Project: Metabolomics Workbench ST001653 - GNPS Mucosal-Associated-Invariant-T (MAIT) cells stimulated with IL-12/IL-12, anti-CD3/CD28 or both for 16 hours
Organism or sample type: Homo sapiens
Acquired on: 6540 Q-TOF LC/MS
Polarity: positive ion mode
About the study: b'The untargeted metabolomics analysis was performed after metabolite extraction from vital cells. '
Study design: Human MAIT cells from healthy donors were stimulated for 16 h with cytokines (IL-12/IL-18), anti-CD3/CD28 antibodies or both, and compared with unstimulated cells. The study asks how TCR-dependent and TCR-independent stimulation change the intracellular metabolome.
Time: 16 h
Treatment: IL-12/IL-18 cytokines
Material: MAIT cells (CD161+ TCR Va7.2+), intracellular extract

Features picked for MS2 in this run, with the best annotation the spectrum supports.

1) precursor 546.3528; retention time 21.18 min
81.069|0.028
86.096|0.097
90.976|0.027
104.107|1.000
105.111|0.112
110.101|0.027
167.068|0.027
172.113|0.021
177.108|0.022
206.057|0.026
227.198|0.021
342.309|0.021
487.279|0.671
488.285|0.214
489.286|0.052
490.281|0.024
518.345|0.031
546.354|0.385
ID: Lipid LPC 18:0 (C26H54NO7P, [M+Na]+), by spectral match. Class: lysophosphatidylcholine.
Annotated peaks: 86.096 C5H12N+; 104.107 C5H14NO+; 487.279 C23H45NaO7P+ (loss of C3H9N); 546.354 C26H54NNaO7P+ (precursor)

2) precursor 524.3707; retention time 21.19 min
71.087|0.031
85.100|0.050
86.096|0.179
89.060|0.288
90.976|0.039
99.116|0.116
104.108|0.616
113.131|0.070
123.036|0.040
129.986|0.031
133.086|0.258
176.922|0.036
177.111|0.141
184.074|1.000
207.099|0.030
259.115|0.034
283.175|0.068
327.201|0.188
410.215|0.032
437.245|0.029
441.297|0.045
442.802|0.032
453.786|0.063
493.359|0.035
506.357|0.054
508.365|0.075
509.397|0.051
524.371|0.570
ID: [M+H]+ of LPC 18:0, C26H54NO7P (rule-based lipid annotation).
Annotated peaks: 86.096 C5H12N+; 99.116 C7H15+; 184.074 C5H15NO4P+; 441.297 C21H46O7P+ (loss of C5H9N); 506.357 C26H53NO6P+ (loss of H2O); 524.371 C26H55NO7P+ (precursor)

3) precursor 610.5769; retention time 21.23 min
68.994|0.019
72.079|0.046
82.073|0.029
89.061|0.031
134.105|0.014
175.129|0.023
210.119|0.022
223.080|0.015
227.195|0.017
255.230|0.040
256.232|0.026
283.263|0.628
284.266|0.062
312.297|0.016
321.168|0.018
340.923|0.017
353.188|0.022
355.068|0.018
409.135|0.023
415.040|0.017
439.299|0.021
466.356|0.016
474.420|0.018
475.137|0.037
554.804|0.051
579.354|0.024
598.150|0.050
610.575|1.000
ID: The ion is C38H76NO4+. Estimated probability 0.91.
Annotated peaks: 255.230 C16H31O2+; 283.263 C18H35O2+; 610.575 C38H76NO4+ (precursor)

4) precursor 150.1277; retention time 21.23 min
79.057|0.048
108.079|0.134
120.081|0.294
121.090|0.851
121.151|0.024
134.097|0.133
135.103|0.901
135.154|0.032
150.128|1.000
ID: The ion is C10H16N+. Estimated probability 1.00.
Annotated peaks: 120.081 C8H10N+ (loss of C2H6); 134.097 C9H12N+ (loss of CH4); 135.103 C9H13N+•; 150.128 C10H16N+ (precursor)

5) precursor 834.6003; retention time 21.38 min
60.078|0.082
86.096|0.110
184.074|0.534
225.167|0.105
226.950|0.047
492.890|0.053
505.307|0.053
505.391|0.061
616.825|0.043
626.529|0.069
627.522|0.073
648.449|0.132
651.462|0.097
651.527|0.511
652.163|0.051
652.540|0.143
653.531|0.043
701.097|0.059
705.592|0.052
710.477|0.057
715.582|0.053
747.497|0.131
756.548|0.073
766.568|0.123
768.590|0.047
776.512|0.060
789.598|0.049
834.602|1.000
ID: Fragments are those of a phosphatidylcholine. Mass fits PC 40:6, C48H84NO8P, as [M+H]+.
Annotated peaks: 86.096 C5H12N+; 184.074 C5H15NO4P+; 505.307 C29H46O5P+; 626.529 C37H73NO4P+; 651.462 C37H66NO6P+•; 705.592 C44H82O4P+; 710.477 C39H69NO8P+; 747.497 C43H72O8P+ (loss of C5H13N); 756.548 C46H77O6P+•; 768.590 C44H83NO7P+ (loss of C4H2O); 834.602 C48H85NO8P+ (precursor)

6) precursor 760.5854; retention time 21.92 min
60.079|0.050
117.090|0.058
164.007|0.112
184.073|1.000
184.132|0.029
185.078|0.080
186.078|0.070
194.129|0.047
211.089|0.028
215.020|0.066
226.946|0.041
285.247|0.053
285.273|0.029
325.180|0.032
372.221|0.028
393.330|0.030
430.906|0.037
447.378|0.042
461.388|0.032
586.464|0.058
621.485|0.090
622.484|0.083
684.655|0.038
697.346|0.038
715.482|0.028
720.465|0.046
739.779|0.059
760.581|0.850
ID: PC 34:1, C42H82NO8P, [M+H]+; phosphatidylcholine by its class-specific fragments. Only the total of carbons and double bonds is known.
Annotated peaks: 184.073 C5H15NO4P+; 621.485 C34H70O7P+; 760.581 C42H83NO8P+ (precursor)

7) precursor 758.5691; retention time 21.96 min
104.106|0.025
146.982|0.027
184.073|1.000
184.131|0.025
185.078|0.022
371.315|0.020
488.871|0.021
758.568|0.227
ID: [M+H]+ of PC 34:2, C42H80NO8P. Estimated probability 0.93.
Annotated peaks: 184.073 C5H15NO4P+; 758.568 C42H81NO8P+ (precursor)

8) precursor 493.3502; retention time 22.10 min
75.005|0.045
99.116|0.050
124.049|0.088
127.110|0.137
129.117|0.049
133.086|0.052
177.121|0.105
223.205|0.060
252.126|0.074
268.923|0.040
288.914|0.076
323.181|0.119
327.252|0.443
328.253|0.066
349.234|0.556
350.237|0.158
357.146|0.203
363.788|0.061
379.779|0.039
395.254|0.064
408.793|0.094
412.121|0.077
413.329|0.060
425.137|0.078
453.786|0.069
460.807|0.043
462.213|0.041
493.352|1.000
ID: Ion formula probably C27H50NaO6+.
Annotated peaks: 223.205 C15H27O+; 323.181 C16H28NaO5+; 349.234 C19H34NaO4+; 493.352 C27H50NaO6+ (precursor)

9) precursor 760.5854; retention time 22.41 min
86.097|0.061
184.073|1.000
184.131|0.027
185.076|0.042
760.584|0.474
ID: PC 34:1, C42H82NO8P, [M+H]+; phosphatidylcholine by its class-specific fragments.
Annotated peaks: 86.097 C5H12N+; 184.073 C5H15NO4P+; 760.584 C42H83NO8P+ (precursor)

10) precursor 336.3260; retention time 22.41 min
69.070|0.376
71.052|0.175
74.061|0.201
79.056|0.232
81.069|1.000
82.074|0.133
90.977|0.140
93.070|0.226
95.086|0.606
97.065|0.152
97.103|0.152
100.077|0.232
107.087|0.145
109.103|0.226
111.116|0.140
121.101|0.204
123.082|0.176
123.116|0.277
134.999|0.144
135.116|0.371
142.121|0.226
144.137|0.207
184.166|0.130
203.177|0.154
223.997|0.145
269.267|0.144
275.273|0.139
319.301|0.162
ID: The ion is C22H42NO+. Estimated probability 0.95.
Annotated peaks: 69.070 C5H9+; 74.061 C3H8NO+; 81.069 C6H9+; 93.070 C7H9+; 95.086 C7H11+; 97.065 C6H9O+; 111.116 C8H15+; 121.101 C9H13+; 123.116 C9H15+; 135.116 C10H15+; 144.137 C8H18NO+; 275.273 C20H35+ (loss of C2H7NO); 319.301 C22H39O+ (loss of NH3)

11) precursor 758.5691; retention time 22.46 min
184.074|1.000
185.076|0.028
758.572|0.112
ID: Level 3: PC 34:2 | C42H80NO8P | [M+H]+.
Annotated peaks: 184.074 C5H15NO4P+; 758.572 C42H81NO8P+ (precursor)
